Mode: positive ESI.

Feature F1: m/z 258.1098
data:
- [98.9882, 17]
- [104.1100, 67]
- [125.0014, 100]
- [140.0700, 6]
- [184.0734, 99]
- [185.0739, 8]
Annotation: Ion formula C8H21NO6P+; adduct and structure open. RT = 0.3 min.
Peak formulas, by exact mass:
140.0700 = C7H10NO2+
184.0734 = C5H15NO4P+ loss of C3H6O2

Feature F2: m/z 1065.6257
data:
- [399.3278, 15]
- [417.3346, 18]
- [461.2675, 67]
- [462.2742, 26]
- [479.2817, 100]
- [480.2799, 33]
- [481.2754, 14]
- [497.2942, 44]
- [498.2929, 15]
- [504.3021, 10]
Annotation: Ion formula C54H97O16S2+; adduct and structure open. RT = 4.5 min.
Structure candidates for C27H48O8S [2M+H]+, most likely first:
CC(CCCC(C)C1CCC2C3C(O)CC4CC(O)C(O)CC4(C)C3CC(O)C12C)COS(=O)(=O)O (in silico) 7%
CC(CCCC(C)C1CC(O)C2C3CC(O)C4(O)CC(O)CCC4(C)C3CCC12C)COS(=O)(=O)O 4%
something else 89%
Peak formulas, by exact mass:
417.3346 = C27H45O3+

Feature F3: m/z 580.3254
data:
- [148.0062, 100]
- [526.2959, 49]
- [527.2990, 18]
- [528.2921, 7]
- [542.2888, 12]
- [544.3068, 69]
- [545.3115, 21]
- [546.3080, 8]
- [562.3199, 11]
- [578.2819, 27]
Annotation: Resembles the [M+Na]+ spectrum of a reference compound (CC(CCC(O)C(C)C(=O)NCCS(=O)(=O)O)C1CCC2C3C(O)CC4CC(O)CCC4(C)C3CC(O)C12C, m/z 596.3228); the precursor differs by -O. Formula C29H51NO7S, [M+Na]+. The link is tentative. RT = 5.0 min.
Peak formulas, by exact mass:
148.0062 = C4H6NO3S+
528.2921 = C25H47NNaO7S+ loss of C4H4
562.3199 = C29H49NNaO6S+ loss of H2O

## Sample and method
Source given for the study: animalia
Mass spectrometer: maXis
Preparation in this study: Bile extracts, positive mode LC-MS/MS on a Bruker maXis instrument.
Material: bile
Method: positive mode LC-MS/MS, maXis
Study: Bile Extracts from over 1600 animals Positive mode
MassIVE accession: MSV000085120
